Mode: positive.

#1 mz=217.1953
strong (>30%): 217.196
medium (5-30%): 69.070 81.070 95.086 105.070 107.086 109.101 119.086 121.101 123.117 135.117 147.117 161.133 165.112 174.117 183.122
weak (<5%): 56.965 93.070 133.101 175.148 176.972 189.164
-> Ion formula C16H25+; adduct and structure open. Observed at 11.8 min.
Peaks: 69.070 C5H9+; 81.070 C6H9+; 93.070 C7H9+; 95.086 C7H11+; 105.070 C8H9+; 107.086 C8H11+; 109.101 C8H13+; 119.086 C9H11+ (loss of C7H14); 121.101 C9H13+ (loss of C7H12); 123.117 C9H15+ (loss of C7H10); 133.101 C10H13+ (loss of C6H12); 135.117 C10H15+ (loss of C6H10); 147.117 C11H15+ (loss of C5H10); 161.133 C12H17+ (loss of C4H8); 175.148 C13H19+ (loss of C3H6); 189.164 C14H21+ (loss of C2H4); 217.196 C16H25+ (precursor)

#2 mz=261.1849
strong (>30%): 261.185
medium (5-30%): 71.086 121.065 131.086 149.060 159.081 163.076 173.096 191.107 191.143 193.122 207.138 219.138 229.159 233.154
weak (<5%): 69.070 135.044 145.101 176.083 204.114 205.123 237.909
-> Ion formula probably C17H25O2+. Observed at 11.8 min.
Peaks: 69.070 C5H9+; 71.086 C5H11+; 121.065 C8H9O+; 131.086 C10H11+; 135.044 C8H7O2+; 145.101 C11H13+; 149.060 C9H9O2+; 159.081 C11H11O+; 163.076 C10H11O2+ (loss of C7H14); 173.096 C12H13O+ (loss of C5H12O); 176.083 C11H12O2+•; 191.107 C12H15O2+ (loss of C5H10); 191.143 C13H19O+ (loss of C4H6O); 193.122 C12H17O2+ (loss of C5H8); 204.114 C13H16O2+•; 205.123 C13H17O2+ (loss of C4H8); 207.138 C13H19O2+ (loss of C4H6); 219.138 C14H19O2+ (loss of C3H6); 229.159 C16H21O+ (loss of CH4O); 233.154 C15H21O2+ (loss of C2H4); 261.185 C17H25O2+ (precursor)

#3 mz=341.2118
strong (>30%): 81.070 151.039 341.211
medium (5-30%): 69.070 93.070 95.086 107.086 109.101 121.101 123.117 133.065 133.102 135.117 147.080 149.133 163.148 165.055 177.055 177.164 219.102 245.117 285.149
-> Ion formula C22H29O3+; adduct and structure open. Likely class: Prenol lipids. Observed at 11.9 min.
Peaks: 69.070 C5H9+; 81.070 C6H9+; 93.070 C7H9+; 95.086 C7H11+; 107.086 C8H11+; 109.101 C8H13+; 121.101 C9H13+; 123.117 C9H15+; 133.065 C9H9O+; 133.102 C10H13+; 135.117 C10H15+; 147.080 C10H11O+; 149.133 C11H17+; 151.039 C8H7O3+; 163.148 C12H19+; 165.055 C9H9O3+; 177.055 C10H9O3+; 177.164 C13H21+; 219.102 C13H15O3+; 245.117 C15H17O3+ (loss of C7H12); 285.149 C18H21O3+ (loss of C4H8); 341.211 C22H29O3+ (precursor)

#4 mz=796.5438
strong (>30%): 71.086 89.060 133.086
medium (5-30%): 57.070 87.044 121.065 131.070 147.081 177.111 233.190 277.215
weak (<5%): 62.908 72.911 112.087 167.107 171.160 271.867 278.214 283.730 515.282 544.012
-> Ion C40H78NO14+, likely [M+NH4]+ of C40H74O14; structure open. Likely class: Benzene and substituted derivatives. Observed at 11.9 min.
Possible structures for C40H74O14 [M+NH4]+ (probability): Triton X-100.13, CC(C)(C)CC(C)(C)c1ccc(OCCOCCOCCOCCOCCOCCOCCOCCOCCOCCOCCOCCOCCO)cc1 (48%); CCCCCCCCc1ccc(OCCOCCOCCOCCOCCOCCOCCOCCOCCOCCOCCOCCOCCO)cc1 (15%); other (37%)
Peaks: 57.070 C4H9+; 71.086 C5H11+; 87.044 C4H7O2+; 89.060 C4H9O2+; 121.065 C8H9O+; 131.070 C6H11O3+; 133.086 C6H13O3+; 147.081 C10H11O+; 177.111 C8H17O4+; 233.190 C16H25O+; 277.215 C18H29O2+

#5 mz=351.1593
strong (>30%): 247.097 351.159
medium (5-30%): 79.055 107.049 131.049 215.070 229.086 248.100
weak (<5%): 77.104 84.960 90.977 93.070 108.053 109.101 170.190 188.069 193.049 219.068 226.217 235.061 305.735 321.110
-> Ion C22H23O4+, likely [M+H]+ of C22H22O4; structure open. Observed at 11.9 min.
Peaks: 79.055 C6H7+; 107.049 C7H7O+; 131.049 C9H7O+; 215.070 C13H11O3+; 229.086 C14H13O3+; 247.097 C14H15O4+; 351.159 C22H23O4+ (precursor)

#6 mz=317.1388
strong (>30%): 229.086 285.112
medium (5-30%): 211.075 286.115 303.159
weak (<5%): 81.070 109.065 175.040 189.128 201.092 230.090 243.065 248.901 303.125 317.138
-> Ion formula C18H21O5+; adduct and structure open. Observed at 11.9 min.
Peaks: 211.075 C14H11O2+; 229.086 C14H13O3+ (loss of C4H8O2); 285.112 C17H17O4+ (loss of CH4O); 317.138 C18H21O5+ (precursor)

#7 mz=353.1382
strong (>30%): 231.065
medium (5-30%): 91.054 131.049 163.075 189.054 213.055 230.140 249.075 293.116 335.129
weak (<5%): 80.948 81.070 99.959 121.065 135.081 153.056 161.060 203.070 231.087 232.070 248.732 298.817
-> Ion formula C21H21O5+; adduct and structure open. Observed at 12.0 min.
Peaks: 81.070 C6H9+; 91.054 C7H7+; 131.049 C9H7O+; 153.056 C8H9O3+; 163.075 C10H11O2+; 189.054 C11H9O3+; 203.070 C12H11O3+; 213.055 C13H9O3+; 231.065 C13H11O4+; 249.075 C13H13O5+; 293.116 C19H17O3+ (loss of C2H4O2); 335.129 C21H19O4+ (loss of H2O)

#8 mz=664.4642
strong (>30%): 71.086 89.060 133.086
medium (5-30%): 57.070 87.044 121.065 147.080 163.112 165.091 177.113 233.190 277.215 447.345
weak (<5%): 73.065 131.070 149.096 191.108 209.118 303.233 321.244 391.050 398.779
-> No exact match. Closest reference: Nonoxynol-9, CCCCCCCCCc1ccc(OCCOCCOCCOCCOCCOCCOCCOCCOCCO)cc1 ([M+NH4]+ 634.4525), shifted by +30.0106 (+CH2O). 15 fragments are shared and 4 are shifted. So [M+NH4]+ of C34H62O11. Treat the relationship as a lead only. Observed at 12.0 min.
Peaks: 57.070 C4H9+; 71.086 C5H11+; 87.044 C4H7O2+; 89.060 C4H9O2+; 121.065 C8H9O+; 131.070 C6H11O3+; 133.086 C6H13O3+; 147.080 C10H11O+; 149.096 C10H13O+; 163.112 C11H15O+; 165.091 C10H13O2+; 177.113 C8H17O4+; 191.108 C12H15O2+; 209.118 C12H17O3+; 277.215 C18H29O2+; 303.233 C20H31O2+; 321.244 C20H33O3+

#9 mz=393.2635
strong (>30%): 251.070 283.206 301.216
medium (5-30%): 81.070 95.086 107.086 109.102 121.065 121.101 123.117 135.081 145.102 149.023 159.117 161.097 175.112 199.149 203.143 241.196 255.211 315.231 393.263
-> Ion C23H37O5+, likely [M+H]+ of C23H36O5; structure open. Likely class: Prenol lipids. Observed at 12.0 min.
Possible structures for C23H36O5 [M+H]+ (probability): COC(=O)CC(C)CCC1(C)C(C)C(OC(C)=O)CC2(C)C(C)=CC(=O)CC21 (in silico) (7%); COC(=O)CC(C)CCC1(C)C(C)CCC2(C)C(COC(C)=O)=CC(=O)CC21 (in silico) (4%); COC(=O)CC(C)CCC1=C(C)C(=O)C(OC(C)=O)C2C(C)(C)CCCC12C (3%); other (86%)
Peaks: 81.070 C6H9+; 95.086 C7H11+; 107.086 C8H11+; 109.102 C8H13+; 121.065 C8H9O+; 121.101 C9H13+; 123.117 C9H15+; 135.081 C9H11O+; 145.102 C11H13+; 149.023 C8H5O3+; 159.117 C12H15+; 161.097 C11H13O+; 175.112 C12H15O+; 199.149 C15H19+; 203.143 C14H19O+; 241.196 C18H25+; 255.211 C19H27+; 283.206 C20H27O+; 301.216 C20H29O2+ (loss of C3H8O3); 315.231 C21H31O2+ (loss of C2H6O3); 393.263 C23H37O5+ (precursor)

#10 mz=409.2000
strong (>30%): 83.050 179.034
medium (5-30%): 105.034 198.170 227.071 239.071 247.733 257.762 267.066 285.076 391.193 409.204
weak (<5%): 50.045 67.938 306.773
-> Ion formula C25H29O5+; adduct and structure open. Observed at 12.0 min.
Peaks: 83.050 C5H7O+; 105.034 C7H5O+; 179.034 C9H7O4+; 227.071 C14H11O3+; 239.071 C15H11O3+; 267.066 C16H11O4+; 285.076 C16H13O5+; 391.193 C25H27O4+ (loss of H2O); 409.204 C25H29O5+ (precursor)

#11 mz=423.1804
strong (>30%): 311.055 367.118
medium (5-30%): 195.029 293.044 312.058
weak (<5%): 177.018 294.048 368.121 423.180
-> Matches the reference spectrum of 8-prenylluteone. Formula C25H26O6, ion [M+H]+, structure CC(C)=CCc1c(O)c(CC=C(C)C)c2occ(-c3ccc(O)cc3O)c(=O)c2c1O. Ambiguous: 3-(3,4-dihydroxyphenyl)-5,7-dihydroxy-6,8-bis(3-methylbut-2-enyl)chromen-4-one (CC(C)=CCc1c(O)c(CC=C(C)C)c2occ(-c3ccc(O)c(O)c3)c(=O)c2c1O) fits too. Belongs to Phenylpropanoids and polyketides / Isoflavonoids. Observed at 12.0 min.
Peaks: 177.018 C9H5O4+; 195.029 C9H7O5+; 293.044 C17H9O5+; 311.055 C17H11O6+; 367.118 C21H19O6+ (loss of C4H8); 423.180 C25H27O6+ (precursor)

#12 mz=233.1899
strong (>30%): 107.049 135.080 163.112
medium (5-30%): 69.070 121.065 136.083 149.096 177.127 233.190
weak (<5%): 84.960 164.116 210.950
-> Ion formula C16H25O+; adduct and structure open. Observed at 12.1 min.
Peaks: 69.070 C5H9+; 107.049 C7H7O+; 121.065 C8H9O+; 135.080 C9H11O+ (loss of C7H14); 149.096 C10H13O+ (loss of C6H12); 163.112 C11H15O+ (loss of C5H10); 177.127 C12H17O+ (loss of C4H8); 233.190 C16H25O+ (precursor)

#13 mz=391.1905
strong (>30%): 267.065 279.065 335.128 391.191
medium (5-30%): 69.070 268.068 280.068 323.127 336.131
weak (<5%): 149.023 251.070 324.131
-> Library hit: Erysubin F; C25H26O4; [M+H]+; CC(C)=CCc1cc(-c2coc3c(CC=C(C)C)c(O)ccc3c2=O)ccc1O. A positional isomer or stereoisomer could give the same spectrum. Class: Isoflavonoids. Observed at 12.1 min.
Peaks: 69.070 C5H9+; 149.023 C8H5O3+; 251.070 C16H11O3+; 267.065 C16H11O4+; 279.065 C17H11O4+; 323.127 C20H19O4+ (loss of C5H8); 335.128 C21H19O4+ (loss of C4H8); 391.191 C25H27O4+ (precursor)

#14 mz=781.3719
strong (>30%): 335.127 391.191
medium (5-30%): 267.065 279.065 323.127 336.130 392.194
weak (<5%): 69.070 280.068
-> Ion formula C50H53O8+; adduct and structure open. Observed at 12.1 min.
Peaks: 69.070 C5H9+; 267.065 C16H11O4+; 279.065 C17H11O4+; 323.127 C20H19O4+; 335.127 C21H19O4+; 391.191 C25H27O4+

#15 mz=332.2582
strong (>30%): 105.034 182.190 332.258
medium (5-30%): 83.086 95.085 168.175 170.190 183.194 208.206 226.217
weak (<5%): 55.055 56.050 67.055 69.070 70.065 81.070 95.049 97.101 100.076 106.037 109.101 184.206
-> Ion formula C21H34NO2+; adduct and structure open. Observed at 12.1 min.
Peaks: 56.050 C3H6N+; 81.070 C6H9+; 83.086 C6H11+; 95.085 C7H11+; 105.034 C7H5O+; 168.175 C11H22N+; 170.190 C11H24N+; 182.190 C12H24N+; 208.206 C14H26N+; 226.217 C14H28NO+; 332.258 C21H34NO2+ (precursor)

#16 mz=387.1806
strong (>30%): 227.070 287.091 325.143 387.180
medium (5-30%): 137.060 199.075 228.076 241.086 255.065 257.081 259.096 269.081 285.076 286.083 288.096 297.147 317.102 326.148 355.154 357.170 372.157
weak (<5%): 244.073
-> Ion formula C22H27O6+; adduct and structure open. Likely class: Tannins. Observed at 12.2 min.
Peaks: 137.060 C8H9O2+; 199.075 C13H11O2+; 227.070 C14H11O3+; 241.086 C15H13O3+; 255.065 C15H11O4+; 257.081 C15H13O4+; 259.096 C15H15O4+; 269.081 C16H13O4+; 285.076 C16H13O5+; 286.083 C16H14O5+•; 287.091 C16H15O5+; 297.147 C19H21O3+ (loss of C3H6O3); 317.102 C17H17O6+ (loss of C5H10); 325.143 C20H21O4+ (loss of C2H6O2); 355.154 C21H23O5+ (loss of CH4O); 357.170 C21H25O5+ (loss of CH2O); 372.157 C21H24O6+•; 387.180 C22H27O6+ (precursor)

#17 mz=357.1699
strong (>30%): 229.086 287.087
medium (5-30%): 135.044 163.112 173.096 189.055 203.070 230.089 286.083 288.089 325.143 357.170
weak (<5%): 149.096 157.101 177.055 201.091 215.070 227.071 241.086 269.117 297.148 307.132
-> Ion C21H25O5+, likely [M+H]+ of C21H24O5; structure open. Observed at 12.2 min.
Peaks: 135.044 C8H7O2+; 157.101 C12H13+; 163.112 C11H15O+; 173.096 C12H13O+; 189.055 C11H9O3+; 203.070 C12H11O3+; 215.070 C13H11O3+; 227.071 C14H11O3+; 229.086 C14H13O3+; 286.083 C16H14O5+•; 297.148 C19H21O3+ (loss of C2H4O2); 325.143 C20H21O4+ (loss of CH4O); 357.170 C21H25O5+ (precursor)

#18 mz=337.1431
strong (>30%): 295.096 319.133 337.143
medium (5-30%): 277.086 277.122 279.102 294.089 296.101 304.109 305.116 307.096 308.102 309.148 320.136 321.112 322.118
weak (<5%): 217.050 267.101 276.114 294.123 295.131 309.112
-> Ion formula C21H21O4+; adduct and structure open. Observed at 12.2 min.
Peaks: 217.050 C12H9O4+; 277.086 C18H13O3+ (loss of C3H8O); 277.122 C19H17O2+ (loss of C2H4O2); 279.102 C18H15O3+ (loss of C3H6O); 294.089 C18H14O4+•; 295.096 C18H15O4+ (loss of C3H6); 304.109 C20H16O3+•; 305.116 C20H17O3+ (loss of CH4O); 307.096 C19H15O4+ (loss of C2H6); 309.112 C19H17O4+ (loss of C2H4); 309.148 C20H21O3+ (loss of CO); 319.133 C21H19O3+ (loss of H2O); 321.112 C20H17O4+ (loss of CH4); 337.143 C21H21O4+ (precursor)

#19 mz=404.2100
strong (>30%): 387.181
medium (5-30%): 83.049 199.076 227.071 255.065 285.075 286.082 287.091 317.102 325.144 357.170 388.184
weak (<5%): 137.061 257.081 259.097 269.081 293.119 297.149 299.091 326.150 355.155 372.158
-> Unknown. Observed at 12.2 min.

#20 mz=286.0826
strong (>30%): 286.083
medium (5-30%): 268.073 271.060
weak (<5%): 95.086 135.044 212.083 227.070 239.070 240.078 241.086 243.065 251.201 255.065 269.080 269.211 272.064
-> Ion formula probably C14H12N3O4+. Observed at 12.3 min.
Peaks: 135.044 C8H7O2+; 255.065 C13H9N3O3+•; 268.073 C14H10N3O3+ (loss of H2O); 269.080 C14H11N3O3+•; 271.060 C13H9N3O4+•; 286.083 C14H12N3O4+ (precursor)

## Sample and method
MS platform: Q-Exactive plus
Preparation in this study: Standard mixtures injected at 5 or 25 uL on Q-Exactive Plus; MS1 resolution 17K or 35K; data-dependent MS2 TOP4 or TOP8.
Run type: standard
Dose: concentration level 1
Material: NIH standard mixture
Method: MS1 resolution 17K, TOP4
Study: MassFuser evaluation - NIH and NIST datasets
